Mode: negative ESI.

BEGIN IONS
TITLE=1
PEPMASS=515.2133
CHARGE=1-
59.014 100 C2H3O2-
61.988 26
71.014 19 C3H3O2-
73.030 10 C3H5O2-
85.029 7 C4H5O2-
89.024 8 C3H5O3-
101.024 9 C4H5O3-
113.024 7 C5H5O3-
118.981 5
161.046 8 C6H9O5-
267.160 27 C15H23O4-
411.203 10 C21H31O8- (C3H4O4 lost)
429.213 19 C21H33O9- (C3H2O3 lost)
471.224 50 C23H35O10- (CO2 lost)
472.227 6
END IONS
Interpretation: Ion formula C24H35O12-; adduct and structure open. Energy setting: 27.5.

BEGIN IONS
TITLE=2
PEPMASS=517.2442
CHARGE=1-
57.034 5 C3H5O-
59.014 100 C2H3O2-
71.014 57 C3H3O2-
72.993 5 C2HO3-
73.029 34 C3H5O2-
83.014 11 C4H3O2-
85.030 28 C4H5O2-
89.024 13 C3H5O3-
95.014 5 C5H3O2-
99.009 7 C4H3O3-
101.024 41 C4H5O3-
113.025 29 C5H5O3-
119.035 4 C4H7O4-
143.035 5 C6H7O4-
159.030 5 C6H7O5-
161.046 27 C6H9O5-
295.170 16
313.181 37 C20H25O3-
431.245 5 C25H35O6- (C3H2O3 lost)
457.223 75 C26H33O7- (C2H4O2 lost)
458.226 7
475.234 40 C26H35O8- (C2H2O lost)
476.235 4
517.244 64 precursor
END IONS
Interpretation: Ion formula probably C28H37O9-. Energy setting: 27.5.

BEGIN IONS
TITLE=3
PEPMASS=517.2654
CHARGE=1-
59.014 100 C2H3O2-
61.988 8
71.014 10 C3H3O2-
73.030 4 C3H5O2-
85.030 4 C4H5O2-
89.025 6 C3H5O3-
101.024 5 C4H5O3-
105.019 10 C3H5O4-
113.025 4 C5H5O3-
END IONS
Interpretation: Ion formula C25H41O11-; adduct and structure open. Energy setting: 27.5.

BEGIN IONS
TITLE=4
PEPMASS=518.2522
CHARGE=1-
78.959 46 O3P-
96.970 6 H2O4P-
152.996 100 C3H6O5P-
171.007 4 C3H8O6P-
431.220 21
END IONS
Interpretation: [M-H]- of LPS 18:3, C24H42NO9P. Energy setting: 27.5.

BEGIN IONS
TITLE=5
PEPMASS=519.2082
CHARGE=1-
59.014 100 C2H3O2-
71.014 42 C3H3O2-
73.029 65 C3H5O2-
83.014 14 C4H3O2-
85.030 9 C4H5O2-
89.025 11 C3H5O3-
101.024 48 C4H5O3-
113.025 20 C5H5O3-
119.035 6 C4H7O4-
121.030 31 C7H5O2-
121.066 5 C8H9O-
123.045 18 C7H7O2-
131.035 5 C5H7O4-
135.045 12 C8H7O2-
135.082 6 C9H11O-
139.040 9 C7H7O3-
143.035 4 C6H7O4-
149.046 7 C5H9O5-
149.061 11 C9H9O2-
161.046 17 C6H9O5-
163.077 10 C10H11O2-
175.076 4 C11H11O2-
185.061 7 C12H9O2-
193.087 12 C11H13O3-
203.072 18 C12H11O3-
221.082 55 C12H13O4-
239.093 9 C12H15O5-
297.134 28
371.097 9
END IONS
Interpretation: Ion formula C23H35O13-; adduct and structure open. Energy setting: 27.5.

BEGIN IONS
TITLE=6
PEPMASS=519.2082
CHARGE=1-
59.014 100 C2H3O2-
69.035 11 C4H5O-
71.014 45 C3H3O2-
72.993 5 C2HO3-
73.029 44 C3H5O2-
75.009 4 C2H3O3-
83.014 11 C4H3O2-
85.030 16 C4H5O2-
87.009 6 C3H3O3-
89.024 23 C3H5O3-
93.035 5 C6H5O-
97.029 5 C5H5O2-
99.009 6 C4H3O3-
101.024 43 C4H5O3-
102.986 6
103.040 10 C4H7O3-
113.025 17 C5H5O3-
119.035 11 C4H7O4-
121.029 5 C7H5O2-
125.024 16 C6H5O3-
135.030 7 C4H7O5-
137.024 5 C7H5O3-
143.035 4 C6H7O4-
149.046 4 C5H9O5-
151.040 29 C8H7O3-
161.045 14 C6H9O5-
163.061 8 C6H11O5-
173.060 4 C11H9O2-
185.009 7 C7H5O6-
191.071 5 C11H11O3-
307.103 8
459.187 8 C21H31O11- (C2H4O2 lost)
END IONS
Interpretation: C23H35O13-; most likely C23H36O13 as [M-H]-. No structure assigned. Class: Fatty Acyls. Energy setting: 27.5.
Candidates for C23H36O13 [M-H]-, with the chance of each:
O=C(O)CC1CCC(=O)C1CC=CCCOC1OC(COC2OCC(O)(CO)C2O)C(O)C(O)C1O (in silico): 22%
something else: 78%

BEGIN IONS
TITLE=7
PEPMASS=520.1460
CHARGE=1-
59.014 12 C2H3O2-
61.988 100
71.014 6 C3H3O2-
89.024 5 C3H5O3-
295.098 6 C18H15O4-
END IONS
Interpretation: Formula only (level 4): ion C24H26NO12-; adduct uncertain. Energy setting: 27.5.

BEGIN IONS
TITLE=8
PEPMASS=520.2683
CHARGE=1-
78.959 45 O3P-
96.970 5 H2O4P-
152.996 100 C3H6O5P-
171.007 4 C3H8O6P-
433.236 22 C21H38O7P- (C3H5NO2 lost)
520.270 4 precursor
END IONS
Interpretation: C24H43NO9P-; most likely C24H44NO9P as [M-H]-. No structure assigned. Class: Glycerophospholipids. Energy setting: 27.5.

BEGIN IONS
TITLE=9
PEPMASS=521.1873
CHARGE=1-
59.014 55 C2H3O2-
61.988 3
71.014 30 C3H3O2-
72.993 4 C2HO3-
73.029 4 C3H5O2-
75.009 20 C2H3O3-
85.029 8 C4H5O2-
89.024 35 C3H5O3-
95.014 4 C5H3O2-
99.045 3 C5H7O2-
101.024 17 C4H5O3-
113.024 11 C5H5O3-
119.035 13 C4H7O4-
135.030 73 C4H7O5-
135.118 4 C10H15-
161.046 4 C6H9O5-
179.056 9 C6H11O6-
179.108 35 C11H15O2-
223.098 33 C12H15O4-
341.126 5 C16H21O8- (C6H12O6 lost)
359.088 3
403.159 14
403.239 5
479.248 3
521.187 100 precursor
END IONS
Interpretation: Ion formula C22H33O14-; adduct and structure open. Energy setting: 27.5.

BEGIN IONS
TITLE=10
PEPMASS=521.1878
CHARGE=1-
59.014 100 C2H3O2-
61.988 32
71.014 47 C3H3O2-
72.993 8 C2HO3-
73.030 16 C3H5O2-
75.009 40 C2H3O3-
85.029 15 C4H5O2-
87.009 9 C3H3O3-
89.024 49 C3H5O3-
99.045 5 C5H7O2-
101.024 35 C4H5O3-
113.024 20 C5H5O3-
119.035 19 C4H7O4-
134.037 6
135.030 82 C4H7O5-
150.032 6
161.045 4
161.097 6 C11H13O-
165.056 7 C9H9O3-
179.056 9 C6H11O6-
179.108 63 C11H15O2-
193.051 11 C10H9O4-
197.118 4 C11H17O3-
223.098 83 C12H15O4-
224.100 4
241.108 9
341.123 7
359.134 7
389.219 4 C19H33O8- (C3O6 lost)
403.161 88 C18H27O10- (C4H6O4 lost)
403.233 8
404.163 5
431.146 10
461.243 5
479.252 5
521.187 67 precursor
END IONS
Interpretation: Ion formula C22H33O14-; adduct and structure open. Energy setting: 27.5.

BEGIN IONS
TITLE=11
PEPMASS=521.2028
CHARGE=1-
59.014 37 C2H3O2-
71.014 25 C3H3O2-
72.993 3 C2HO3-
73.029 7 C3H5O2-
83.014 3 C4H3O2-
85.030 11 C4H5O2-
87.009 3 C3H3O3-
89.024 14 C3H5O3-
101.024 16 C4H5O3-
109.030 9 C6H5O2-
113.024 7 C5H5O3-
119.035 5 C4H7O4-
159.045 3 C10H7O2-
173.061 5 C11H9O2-
241.050 5
255.066 3
299.092 5
311.093 4 C18H15O5-
313.108 6
326.115 4
341.139 5
344.126 20
345.131 3
359.150 63 C20H23O6- (C6H10O5 lost)
360.153 5
403.237 6
521.201 100 precursor
END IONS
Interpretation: [M-H]- of Isolariciresinol 9'-O-glucoside (C26H34O11); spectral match. COc1cc(C2c3cc(O)c(OC)cc3CC(CO)C2COC2OC(CO)C(O)C(O)C2O)ccc1O Isomers are not excluded. Belongs to Lignans, neolignans and related compounds / Lignan glycosides. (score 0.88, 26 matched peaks). Energy setting: 27.5.

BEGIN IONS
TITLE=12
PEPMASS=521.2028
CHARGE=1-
59.014 37 C2H3O2-
71.014 25 C3H3O2-
72.993 3 C2HO3-
73.029 7 C3H5O2-
83.014 3 C4H3O2-
85.030 11 C4H5O2-
87.009 3 C3H3O3-
89.024 14 C3H5O3-
101.024 16 C4H5O3-
109.030 9 C6H5O2-
113.024 7 C5H5O3-
119.035 5 C4H7O4-
159.045 3 C10H7O2-
173.061 5 C11H9O2-
241.050 5
255.066 3
299.092 5
311.093 4 C18H15O5-
313.108 6
326.115 4
341.139 5
344.126 20
345.131 3
359.150 63 C20H23O6- (C6H10O5 lost)
360.153 5
403.237 6
521.201 100 precursor
END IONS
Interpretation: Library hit: Isolariciresinol 9'-O-glucoside; C26H34O11; [M-H]-; COc1cc(C2c3cc(O)c(OC)cc3CC(CO)C2COC2OC(CO)C(O)C(O)C2O)ccc1O. Regioisomers cannot be ruled out by MS2. Class: Lignans, neolignans and related compounds > Lignan glycosides. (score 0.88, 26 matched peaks). Energy setting: 27.5.

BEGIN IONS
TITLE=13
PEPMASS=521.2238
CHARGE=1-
59.014 100 C2H3O2-
71.014 50 C3H3O2-
72.993 5 C2HO3-
73.029 6 C3H5O2-
75.009 10 C2H3O3-
85.029 12 C4H5O2-
89.024 58 C3H5O3-
101.024 29 C4H5O3-
113.025 20 C5H5O3-
119.035 24 C4H7O4-
131.035 5 C5H7O4-
135.030 37 C4H7O5-
143.035 5 C6H7O4-
161.046 5 C6H9O5-
179.056 15 C6H11O6-
179.107 12 C11H15O2-
193.087 5 C11H13O3-
205.087 7 C12H13O3-
223.098 18 C12H15O4-
223.134 4 C13H19O3-
285.041 4 C15H9O6-
359.088 5
403.160 5
403.235 4 C20H35O8- (C3H2O5 lost)
461.202 82 C21H33O11- (C2H4O2 lost)
462.208 7
END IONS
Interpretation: Ion formula C23H37O13-; adduct and structure open. Energy setting: 27.5.

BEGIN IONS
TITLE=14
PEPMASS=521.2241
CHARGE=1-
59.014 21 C2H3O2-
61.988 7
71.014 12 C3H3O2-
73.029 9 C3H5O2-
85.030 6 C4H5O2-
89.025 5 C3H5O3-
99.045 5 C5H7O2-
101.024 8 C4H5O3-
113.025 4 C5H5O3-
113.061 5 C6H9O2-
121.066 4 C8H9O-
127.040 6 C6H7O3-
149.061 7 C9H9O2-
167.072 5 C9H11O3-
253.144 7 C14H21O4-
299.149 19
317.160 100 C15H25O7-
318.164 5
461.203 28 C21H33O11- (C2H4O2 lost)
479.213 46
480.216 5
521.224 36 precursor
END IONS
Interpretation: Ion formula C23H37O13-; adduct and structure open. Energy setting: 27.5.

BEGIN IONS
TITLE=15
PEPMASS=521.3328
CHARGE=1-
57.034 1 C3H5O-
59.014 17 C2H3O2-
61.988 11
71.014 10 C3H3O2-
72.993 1 C2HO3-
73.030 2 C3H5O2-
83.014 2 C4H3O2-
85.030 4 C4H5O2-
87.009 1 C3H3O3-
89.024 4 C3H5O3-
95.014 1 C5H3O2-
99.009 1 C4H3O3-
101.024 6 C4H5O3-
113.024 3 C5H5O3-
119.035 1 C4H7O4-
287.042 2
296.100 1
313.237 3
341.269 3
359.280 20 C20H39O5- (C6H10O5 lost)
360.284 1
461.312 1 C24H45O8- (C2H4O2 lost)
503.324 1 C26H47O9- (H2O lost)
521.333 100 precursor
END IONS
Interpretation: Ion formula C26H49O10-; adduct and structure open. Energy setting: 27.5.

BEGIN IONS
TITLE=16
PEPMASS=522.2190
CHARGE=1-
59.014 22 C2H3O2-
61.988 100
END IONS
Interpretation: The ion is best explained as C22H36NO13-. Energy setting: 27.5.

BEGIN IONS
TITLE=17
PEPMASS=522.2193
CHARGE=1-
59.014 40 C2H3O2-
61.988 100
71.014 5 C3H3O2-
119.050 5 C8H7O-
311.092 5
317.197 7 C16H29O6-
END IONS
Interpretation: Precursor ion composition C22H36NO13-; no structure assigned. Energy setting: 27.5.

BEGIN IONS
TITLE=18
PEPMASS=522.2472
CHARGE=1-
59.014 7 C2H3O2-
61.988 4
78.959 9 O3P-
121.029 7 C7H5O2-
167.144 6 C11H19O-
249.186 30
275.165 21
281.213 5 C17H29O3-
293.176 59 C17H25O4-
325.202 100 C18H29O5- (C5H12NO5P lost)
326.205 6
522.247 22 precursor
END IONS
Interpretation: C23H41NO10P-; most likely C23H42NO10P as [M-H]-. No structure assigned. Class: Glycerophospholipids. Energy setting: 27.5.

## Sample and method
Source given for the study: Euonymus alatus
Acquired on: Q Exactive
Title: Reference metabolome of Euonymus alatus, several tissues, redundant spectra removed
